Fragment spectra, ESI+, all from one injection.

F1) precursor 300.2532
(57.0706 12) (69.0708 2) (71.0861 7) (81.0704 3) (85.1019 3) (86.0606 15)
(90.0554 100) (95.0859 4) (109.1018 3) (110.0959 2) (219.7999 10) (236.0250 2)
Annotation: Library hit: Ala-C14:0; C17H33NO3; [M+H]+; CCCCCCCCCCCCCC(=O)NC(C)C(=O)O. Chain isomers are possible. tR 10.4 min.
Fragment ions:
  57.0706 C4H9+
  69.0708 C5H9+
  71.0861 C5H11+
  81.0704 C6H9+
  85.1019 C6H13+
  90.0554 C3H8NO2+
  95.0859 C7H11+
  109.1018 C8H13+ (loss of C9H21NO3)

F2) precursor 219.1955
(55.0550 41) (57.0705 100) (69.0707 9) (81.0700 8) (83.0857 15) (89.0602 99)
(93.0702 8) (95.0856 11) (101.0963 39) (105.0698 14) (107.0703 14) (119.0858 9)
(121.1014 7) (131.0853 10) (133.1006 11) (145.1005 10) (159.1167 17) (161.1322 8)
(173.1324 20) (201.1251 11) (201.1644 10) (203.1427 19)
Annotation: C12H27O3+; most likely C12H26O3 as [M+H]+. No structure assigned. Likely class: Organooxygen compounds. tR 9.4 min.
Fragment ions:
  55.0550 C4H7+ (loss of C8H20O3)
  57.0705 C4H9+ (loss of C8H18O3)
  69.0707 C5H9+ (loss of C7H18O3)
  81.0700 C6H9+ (loss of C6H18O3)
  83.0857 C6H11+ (loss of C6H16O3)
  93.0702 C7H9+ (loss of C5H18O3)
  95.0856 C7H11+ (loss of C5H16O3)
  101.0963 C6H13O+ (loss of C6H14O2)
  107.0703 C4H11O3+ (loss of C8H16)
  121.1014 C9H13+ (loss of C3H14O3)

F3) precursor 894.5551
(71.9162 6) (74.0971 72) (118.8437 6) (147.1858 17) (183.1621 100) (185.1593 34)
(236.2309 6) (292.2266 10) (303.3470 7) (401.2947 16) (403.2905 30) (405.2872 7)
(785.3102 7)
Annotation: Unknown. tR 9.8 min.

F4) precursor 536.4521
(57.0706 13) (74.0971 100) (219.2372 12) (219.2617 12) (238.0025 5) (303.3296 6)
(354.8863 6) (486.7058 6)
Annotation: Ion formula C29H62NO7+; adduct and structure open. Another ion of the same compound would help confirm this. tR 11.1 min.
Fragment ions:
  57.0706 C4H9+
  74.0971 C4H12N+

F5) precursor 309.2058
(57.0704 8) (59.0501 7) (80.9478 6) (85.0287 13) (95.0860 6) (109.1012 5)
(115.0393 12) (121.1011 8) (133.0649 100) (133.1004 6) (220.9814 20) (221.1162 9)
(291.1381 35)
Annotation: Ion formula C18H29O4+; adduct and structure open. tR 10.0 min.
Fragment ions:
  57.0704 C4H9+
  59.0501 C3H7O+
  85.0287 C4H5O2+
  95.0860 C7H11+
  109.1012 C8H13+
  115.0393 C5H7O3+ (loss of C13H22O)
  121.1011 C9H13+ (loss of C9H16O4)
  133.0649 C9H9O+ (loss of C9H20O3)

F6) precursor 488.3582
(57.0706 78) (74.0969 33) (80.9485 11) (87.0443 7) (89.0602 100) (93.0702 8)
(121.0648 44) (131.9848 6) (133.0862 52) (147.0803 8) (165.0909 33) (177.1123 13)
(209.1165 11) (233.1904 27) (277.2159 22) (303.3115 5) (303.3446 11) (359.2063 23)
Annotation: Ion formula C26H50NO7+; adduct and structure open. Likely class: Benzene and substituted derivatives. tR 10.0 min.
Fragment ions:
  57.0706 C4H9+
  87.0443 C4H7O2+
  93.0702 C7H9+
  121.0648 C8H9O+
  147.0803 C10H11O+
  165.0909 C10H13O2+
  233.1904 C16H25O+
  359.2063 C18H31O7+ (loss of C8H19N)

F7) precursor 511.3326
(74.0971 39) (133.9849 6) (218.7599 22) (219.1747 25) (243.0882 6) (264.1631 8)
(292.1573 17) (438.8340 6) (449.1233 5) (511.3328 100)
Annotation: Unassigned. tR 9.3 min.

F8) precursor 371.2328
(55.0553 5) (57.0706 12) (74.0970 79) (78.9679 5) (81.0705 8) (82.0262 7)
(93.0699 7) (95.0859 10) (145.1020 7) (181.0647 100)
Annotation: Best ion formula, uncertain: C22H31N2O3+. tR 8.1 min.
Fragment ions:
  55.0553 C4H7+
  57.0706 C4H9+
  74.0970 C4H12N+
  81.0705 C6H9+
  93.0699 C7H9+
  95.0859 C7H11+
  145.1020 C11H13+
  181.0647 C13H9O+ (loss of C9H22N2O2)

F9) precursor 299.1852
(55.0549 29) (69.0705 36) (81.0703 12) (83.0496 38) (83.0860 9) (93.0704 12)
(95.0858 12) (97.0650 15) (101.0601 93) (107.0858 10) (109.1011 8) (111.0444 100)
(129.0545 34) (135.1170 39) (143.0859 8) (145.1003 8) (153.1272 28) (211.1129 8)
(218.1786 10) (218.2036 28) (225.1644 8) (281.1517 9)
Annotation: Ion formula C16H27O5+; adduct and structure open. tR 8.0 min.
Fragment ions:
  55.0549 C4H7+
  69.0705 C5H9+
  81.0703 C6H9+
  83.0496 C5H7O+
  83.0860 C6H11+
  93.0704 C7H9+
  95.0858 C7H11+
  97.0650 C6H9O+
  101.0601 C5H9O2+ (loss of C11H18O3)
  107.0858 C8H11+ (loss of C8H16O5)
  109.1011 C8H13+ (loss of C8H14O5)
  111.0444 C6H7O2+ (loss of C10H20O3)
  129.0545 C6H9O3+ (loss of C10H18O2)
  135.1170 C10H15+ (loss of C6H12O5)
  143.0859 C11H11+ (loss of C5H16O5)
  153.1272 C10H17O+ (loss of C6H10O4)
  211.1129 C15H15O+ (loss of CH12O4)

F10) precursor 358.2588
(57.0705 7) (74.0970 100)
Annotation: Ion formula C19H36NO5+; adduct and structure open. tR 9.6 min.
Fragment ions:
  57.0705 C4H9+
  74.0970 C4H12N+

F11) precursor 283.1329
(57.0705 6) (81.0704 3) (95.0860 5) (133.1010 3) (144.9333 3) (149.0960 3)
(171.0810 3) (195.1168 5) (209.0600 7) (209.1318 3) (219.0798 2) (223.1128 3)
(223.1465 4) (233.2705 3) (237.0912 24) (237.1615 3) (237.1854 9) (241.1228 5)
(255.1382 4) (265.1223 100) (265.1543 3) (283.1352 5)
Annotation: C18H19O3+; most likely C18H18O3 as [M+H]+. No structure assigned. tR 9.6 min.
Fragment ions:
  57.0705 C4H9+
  95.0860 C7H11+ (loss of C11H8O3)
  195.1168 C15H15+ (loss of C3H4O3)
  209.0600 C14H9O2+ (loss of C4H10O)
  237.0912 C16H13O2+ (loss of C2H6O)
  241.1228 C16H17O2+ (loss of C2H2O)
  255.1382 C17H19O2+ (loss of CO)
  265.1223 C18H17O2+ (loss of H2O)
  283.1352 C18H19O3+ (precursor)

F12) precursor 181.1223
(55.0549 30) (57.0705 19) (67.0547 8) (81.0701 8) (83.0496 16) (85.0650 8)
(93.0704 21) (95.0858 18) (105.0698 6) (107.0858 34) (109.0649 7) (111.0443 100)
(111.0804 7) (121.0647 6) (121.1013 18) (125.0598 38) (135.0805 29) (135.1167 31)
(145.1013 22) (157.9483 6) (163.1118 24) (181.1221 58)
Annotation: C11H17O2+; most likely C11H16O2 as [M+H]+. No structure assigned. tR 7.3 min.
Fragment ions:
  55.0549 C4H7+ (loss of C7H10O2)
  57.0705 C4H9+ (loss of C7H8O2)
  67.0547 C5H7+ (loss of C6H10O2)
  81.0701 C6H9+ (loss of C5H8O2)
  83.0496 C5H7O+ (loss of C6H10O)
  85.0650 C5H9O+ (loss of C6H8O)
  93.0704 C7H9+ (loss of C4H8O2)
  95.0858 C7H11+ (loss of C4H6O2)
  105.0698 C8H9+ (loss of C3H8O2)
  107.0858 C8H11+ (loss of C3H6O2)
  109.0649 C7H9O+ (loss of C4H8O)
  111.0443 C6H7O2+ (loss of C5H10)
  111.0804 C7H11O+ (loss of C4H6O)
  121.0647 C8H9O+ (loss of C3H8O)
  121.1013 C9H13+ (loss of C2H4O2)
  125.0598 C7H9O2+ (loss of C4H8)
  135.0805 C9H11O+ (loss of C2H6O)
  135.1167 C10H15+ (loss of CH2O2)
  145.1013 C11H13+ (loss of 2 H2O)
  163.1118 C11H15O+ (loss of H2O)
  181.1221 C11H17O2+ (precursor)

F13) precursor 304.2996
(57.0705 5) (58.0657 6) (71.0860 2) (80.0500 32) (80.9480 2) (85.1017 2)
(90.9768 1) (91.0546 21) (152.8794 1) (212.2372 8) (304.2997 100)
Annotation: Ion formula C21H38N+; adduct and structure open. tR 10.7 min.
Fragment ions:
  57.0705 C4H9+
  58.0657 C3H8N+
  71.0860 C5H11+
  80.0500 C5H6N+
  85.1017 C6H13+
  91.0546 C7H7+
  212.2372 C14H30N+ (loss of C7H8)
  304.2997 C21H38N+ (precursor)

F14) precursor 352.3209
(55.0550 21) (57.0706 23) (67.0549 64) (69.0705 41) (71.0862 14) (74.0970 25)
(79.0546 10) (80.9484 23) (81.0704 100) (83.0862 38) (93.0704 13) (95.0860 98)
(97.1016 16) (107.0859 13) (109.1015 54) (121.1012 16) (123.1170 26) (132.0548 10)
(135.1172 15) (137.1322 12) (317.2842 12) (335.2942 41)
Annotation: Ion formula C22H42NO2+; adduct and structure open. Likely class: Fatty Acyls. tR 10.7 min.
Fragment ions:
  55.0550 C4H7+
  57.0706 C4H9+
  67.0549 C5H7+
  69.0705 C5H9+
  71.0862 C5H11+
  79.0546 C6H7+
  81.0704 C6H9+
  83.0862 C6H11+
  93.0704 C7H9+
  95.0860 C7H11+
  97.1016 C7H13+
  107.0859 C8H11+
  109.1015 C8H13+
  121.1012 C9H13+
  123.1170 C9H15+
  135.1172 C10H15+
  137.1322 C10H17+
  317.2842 C22H37O+ (loss of H2O + NH3)

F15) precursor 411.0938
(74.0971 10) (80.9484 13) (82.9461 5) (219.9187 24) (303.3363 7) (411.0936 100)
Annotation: Unassigned. tR 10.2 min.

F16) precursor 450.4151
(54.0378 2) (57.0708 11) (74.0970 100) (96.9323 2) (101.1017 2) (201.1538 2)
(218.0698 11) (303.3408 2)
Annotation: No annotation. tR 11.0 min.

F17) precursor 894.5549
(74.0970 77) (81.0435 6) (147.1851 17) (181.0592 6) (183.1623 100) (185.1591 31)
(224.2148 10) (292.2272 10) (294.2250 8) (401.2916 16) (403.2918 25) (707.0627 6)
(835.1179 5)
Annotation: Unknown. tR 8.2 min.

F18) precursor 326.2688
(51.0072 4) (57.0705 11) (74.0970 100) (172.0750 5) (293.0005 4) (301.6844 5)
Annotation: Ion formula C19H36NO3+; adduct and structure open. tR 8.1 min.
Fragment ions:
  57.0705 C4H9+
  74.0970 C4H12N+

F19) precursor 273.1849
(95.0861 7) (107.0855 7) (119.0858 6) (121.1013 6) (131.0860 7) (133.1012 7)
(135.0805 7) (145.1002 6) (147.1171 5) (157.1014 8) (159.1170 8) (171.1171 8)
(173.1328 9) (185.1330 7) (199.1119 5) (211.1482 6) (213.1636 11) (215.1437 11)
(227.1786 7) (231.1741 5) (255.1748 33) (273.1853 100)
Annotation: Ion formula C18H25O2+; adduct and structure open. tR 9.3 min.
Structure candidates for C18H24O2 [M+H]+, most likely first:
  CC(=CC=CC(C)=CC(=O)O)C=C1CCCC(C)=C1C (5%)
  CC(=O)C=CC=C(C)C=CC12OC1(C)C=CCC2(C)C (in silico) (5%)
  other (90%)
Fragment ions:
  95.0861 C7H11+ (loss of C11H14O2)
  107.0855 C8H11+ (loss of C10H14O2)
  119.0858 C9H11+ (loss of C9H14O2)
  121.1013 C9H13+ (loss of C9H12O2)
  131.0860 C10H11+ (loss of C8H14O2)
  133.1012 C10H13+ (loss of C8H12O2)
  135.0805 C9H11O+ (loss of C9H14O)
  147.1171 C11H15+ (loss of C7H10O2)
  157.1014 C12H13+ (loss of C6H12O2)
  159.1170 C12H15+ (loss of C6H10O2)
  171.1171 C13H15+ (loss of C5H10O2)
  173.1328 C13H17+ (loss of C5H8O2)
  185.1330 C14H17+ (loss of C4H8O2)
  199.1119 C14H15O+ (loss of C4H10O)
  211.1482 C16H19+ (loss of C2H6O2)
  213.1636 C16H21+ (loss of C2H4O2)
  215.1437 C15H19O+ (loss of C3H6O)
  231.1741 C16H23O+ (loss of C2H2O)
  255.1748 C18H23O+ (loss of H2O)
  273.1853 C18H25O2+ (precursor)

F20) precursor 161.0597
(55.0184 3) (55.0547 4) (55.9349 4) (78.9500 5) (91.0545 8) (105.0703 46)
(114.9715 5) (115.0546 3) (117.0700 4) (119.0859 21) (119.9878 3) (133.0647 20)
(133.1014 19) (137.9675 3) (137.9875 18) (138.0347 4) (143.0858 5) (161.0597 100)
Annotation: Ion formula C10H9O2+; adduct and structure open. tR 7.2 min.
Fragment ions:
  55.0184 C3H3O+ (loss of C7H6O)
  91.0545 C7H7+ (loss of C3H2O2)
  105.0703 C8H9+ (loss of C2O2)
  115.0546 C9H7+ (loss of CH2O2)
  117.0700 C9H9+ (loss of CO2)
  133.0647 C9H9O+ (loss of CO)
  161.0597 C10H9O2+ (precursor)

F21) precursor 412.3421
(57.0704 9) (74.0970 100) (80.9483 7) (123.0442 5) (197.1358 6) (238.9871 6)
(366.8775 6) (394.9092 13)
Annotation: Ion formula C24H46NO4+; adduct and structure open. tR 10.1 min.
Fragment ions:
  57.0704 C4H9+
  74.0970 C4H12N+
  123.0442 C7H7O2+

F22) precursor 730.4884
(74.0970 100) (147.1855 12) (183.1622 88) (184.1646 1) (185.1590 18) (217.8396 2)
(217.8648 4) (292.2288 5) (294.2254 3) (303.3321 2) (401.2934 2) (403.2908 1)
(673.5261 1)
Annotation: No annotation. tR 8.0 min.

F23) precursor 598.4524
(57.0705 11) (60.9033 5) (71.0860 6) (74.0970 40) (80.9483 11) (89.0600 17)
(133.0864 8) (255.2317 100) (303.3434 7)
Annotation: Ion formula C30H64NO10+; adduct and structure open. tR 10.7 min.
Fragment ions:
  57.0705 C4H9+
  71.0860 C5H11+
  89.0600 C4H9O2+
  133.0864 C6H13O3+
  255.2317 C16H31O2+

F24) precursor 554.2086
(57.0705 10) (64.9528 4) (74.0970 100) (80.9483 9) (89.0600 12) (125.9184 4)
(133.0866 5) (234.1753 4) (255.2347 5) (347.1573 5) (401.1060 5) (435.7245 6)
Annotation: Ion formula C35H33KNO3+; adduct and structure open. Another ion of the same compound would help confirm this. tR 10.6 min.
Fragment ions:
  57.0705 C4H9+
  74.0970 C4H12N+

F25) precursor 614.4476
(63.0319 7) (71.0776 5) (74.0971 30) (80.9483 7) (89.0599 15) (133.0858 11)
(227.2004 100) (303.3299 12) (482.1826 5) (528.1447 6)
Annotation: Ion formula C30H64NO11+; adduct and structure open. Likely class: Fatty Acyls. tR 10.2 min.
Fragment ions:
  89.0599 C4H9O2+
  133.0858 C6H13O3+
  227.2004 C14H27O2+

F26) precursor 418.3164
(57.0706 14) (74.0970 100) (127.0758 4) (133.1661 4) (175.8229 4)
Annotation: Ion formula C22H44NO6+; adduct and structure open. tR 9.2 min.
Fragment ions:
  57.0706 C4H9+
  74.0970 C4H12N+

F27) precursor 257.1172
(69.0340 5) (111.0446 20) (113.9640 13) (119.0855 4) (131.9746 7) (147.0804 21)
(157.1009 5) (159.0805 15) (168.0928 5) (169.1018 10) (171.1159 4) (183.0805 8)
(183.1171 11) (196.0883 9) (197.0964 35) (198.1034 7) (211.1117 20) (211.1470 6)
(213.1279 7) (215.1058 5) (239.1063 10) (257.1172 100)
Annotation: Ion formula C16H17O3+; adduct and structure open. tR 7.5 min.
Fragment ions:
  69.0340 C4H5O+ (loss of C12H12O2)
  111.0446 C6H7O2+ (loss of C10H10O)
  119.0855 C9H11+ (loss of C7H6O3)
  147.0804 C10H11O+ (loss of C6H6O2)
  157.1009 C12H13+ (loss of C4H4O3)
  159.0805 C11H11O+ (loss of C5H6O2)
  169.1018 C13H13+ (loss of C3H4O3)
  183.0805 C13H11O+ (loss of C3H6O2)
  183.1171 C14H15+ (loss of C2H2O3)
  196.0883 C14H12O+•
  197.0964 C14H13O+ (loss of C2H4O2)
  211.1117 C15H15O+ (loss of CH2O2)
  213.1279 C15H17O+ (loss of CO2)
  257.1172 C16H17O3+ (precursor)

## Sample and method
Source given for the study: environmental samples
Mass spectrometer: Q Exactive
Method: LC-MS/MS positive mode, Q Exactive
Setting: CTD cast seawater
Material: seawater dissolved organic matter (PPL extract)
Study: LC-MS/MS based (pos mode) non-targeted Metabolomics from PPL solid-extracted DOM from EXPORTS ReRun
